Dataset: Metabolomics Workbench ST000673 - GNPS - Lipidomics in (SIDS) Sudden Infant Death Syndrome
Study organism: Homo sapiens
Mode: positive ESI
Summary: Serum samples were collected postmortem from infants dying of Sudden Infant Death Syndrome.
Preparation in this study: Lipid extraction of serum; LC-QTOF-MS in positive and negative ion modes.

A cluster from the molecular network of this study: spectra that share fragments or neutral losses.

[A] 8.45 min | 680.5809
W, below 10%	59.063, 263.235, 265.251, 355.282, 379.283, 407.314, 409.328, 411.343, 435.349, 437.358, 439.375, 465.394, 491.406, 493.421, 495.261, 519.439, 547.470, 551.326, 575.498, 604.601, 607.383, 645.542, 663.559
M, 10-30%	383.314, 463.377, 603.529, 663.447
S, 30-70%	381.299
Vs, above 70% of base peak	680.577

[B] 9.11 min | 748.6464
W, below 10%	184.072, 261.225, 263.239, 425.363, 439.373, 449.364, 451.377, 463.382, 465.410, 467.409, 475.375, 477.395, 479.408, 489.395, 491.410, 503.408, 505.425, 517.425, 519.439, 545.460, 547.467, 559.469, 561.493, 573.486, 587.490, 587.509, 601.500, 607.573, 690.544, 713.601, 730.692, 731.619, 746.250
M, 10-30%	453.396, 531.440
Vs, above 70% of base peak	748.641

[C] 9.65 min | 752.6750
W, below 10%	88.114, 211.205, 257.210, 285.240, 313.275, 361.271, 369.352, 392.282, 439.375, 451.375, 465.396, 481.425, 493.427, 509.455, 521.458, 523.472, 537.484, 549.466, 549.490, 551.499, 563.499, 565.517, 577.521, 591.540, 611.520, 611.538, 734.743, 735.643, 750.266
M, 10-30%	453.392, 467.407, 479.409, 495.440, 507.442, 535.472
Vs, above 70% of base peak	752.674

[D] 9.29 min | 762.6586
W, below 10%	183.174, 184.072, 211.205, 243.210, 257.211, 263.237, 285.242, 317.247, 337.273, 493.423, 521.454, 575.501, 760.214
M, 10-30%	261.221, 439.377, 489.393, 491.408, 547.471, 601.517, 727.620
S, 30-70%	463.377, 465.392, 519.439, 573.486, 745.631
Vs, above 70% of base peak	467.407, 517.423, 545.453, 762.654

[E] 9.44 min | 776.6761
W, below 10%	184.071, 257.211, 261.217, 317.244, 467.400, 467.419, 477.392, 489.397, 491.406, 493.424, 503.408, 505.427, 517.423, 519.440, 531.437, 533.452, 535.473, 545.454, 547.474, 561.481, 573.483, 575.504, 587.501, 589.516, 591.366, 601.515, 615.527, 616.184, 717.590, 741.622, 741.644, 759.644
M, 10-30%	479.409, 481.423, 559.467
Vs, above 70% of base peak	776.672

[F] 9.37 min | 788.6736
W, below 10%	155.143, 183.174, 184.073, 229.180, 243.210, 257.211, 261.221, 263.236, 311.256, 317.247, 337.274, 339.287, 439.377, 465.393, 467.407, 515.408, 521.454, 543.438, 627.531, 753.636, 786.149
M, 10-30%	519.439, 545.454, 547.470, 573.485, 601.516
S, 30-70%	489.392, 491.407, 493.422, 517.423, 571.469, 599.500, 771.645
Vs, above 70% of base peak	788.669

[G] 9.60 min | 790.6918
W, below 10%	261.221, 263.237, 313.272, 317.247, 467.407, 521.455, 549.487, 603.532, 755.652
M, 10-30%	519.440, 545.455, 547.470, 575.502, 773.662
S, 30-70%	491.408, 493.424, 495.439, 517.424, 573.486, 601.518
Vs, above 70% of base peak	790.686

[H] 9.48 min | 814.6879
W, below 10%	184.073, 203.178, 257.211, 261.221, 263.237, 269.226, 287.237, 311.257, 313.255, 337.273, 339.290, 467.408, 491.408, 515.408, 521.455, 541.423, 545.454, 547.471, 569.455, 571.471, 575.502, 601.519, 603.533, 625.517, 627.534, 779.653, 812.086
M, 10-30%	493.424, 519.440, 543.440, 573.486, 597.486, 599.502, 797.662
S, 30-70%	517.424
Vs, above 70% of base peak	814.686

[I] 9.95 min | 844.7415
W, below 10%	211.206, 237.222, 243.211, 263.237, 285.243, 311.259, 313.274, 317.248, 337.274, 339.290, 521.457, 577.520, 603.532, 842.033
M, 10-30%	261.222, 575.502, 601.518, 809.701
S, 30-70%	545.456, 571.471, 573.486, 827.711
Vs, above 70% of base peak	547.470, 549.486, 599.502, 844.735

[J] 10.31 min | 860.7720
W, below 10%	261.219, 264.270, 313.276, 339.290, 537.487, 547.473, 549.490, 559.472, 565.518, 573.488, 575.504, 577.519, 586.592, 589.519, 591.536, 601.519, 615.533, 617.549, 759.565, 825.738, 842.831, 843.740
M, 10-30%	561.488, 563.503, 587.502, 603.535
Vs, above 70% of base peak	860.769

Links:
G = F +H2 (2.018)
I = G +C4H6 (54.050)
G = C +C3H2 (38.017)
J = G +C5H10 (70.080)
G = E +CH2 (14.016)
G = B +C3H6 (42.045)
G = A +C8H14 (110.111)
H = F +C2H2 (26.014)
F = D +C2H2 (26.015)

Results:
G: Level 3: TG 46:3 | C49H88O6 | [M+NH4]+.
F: Fragment formulas: 599.500 C39H67O4+, 571.469 C37H63O4+, 493.422 C31H57O4+, 491.407 C31H55O4+. [M+NH4]+ of TG 46:4, C49H86O6 (rule-based lipid annotation). Only the total of carbons and double bonds is known.
I: Assigned ions: 599.502 C39H67O4+, 549.486 C35H65O4+, 547.470 C35H63O4+. Level 3: TG 50:4 | C53H94O6 | [M+NH4]+. Sum composition; the individual chains are not resolved.
C: Lipid: TG 43:1 (C46H86O6, [M+NH4]+).
J: Peaks explained: 603.535 C39H71O4+, 563.503 C36H67O4+, 561.488 C36H65O4+. [M+NH4]+ of TG 51:3, C54H98O6 (rule-based lipid annotation).
E: Level 3: TG 45:3 | C48H86O6 | [M+NH4]+. Only the total of carbons and double bonds is known.
B: Lipid: TG 43:3 (C46H82O6, [M+NH4]+).
A: [M+NH4]+ of TG 38:2, C41H74O6 (rule-based lipid annotation).
H: [M+NH4]+ of TG 48:5, C51H88O6 (rule-based lipid annotation). Only the total of carbons and double bonds is known.
D: Lipid: TG 44:3 (C47H84O6, [M+NH4]+).
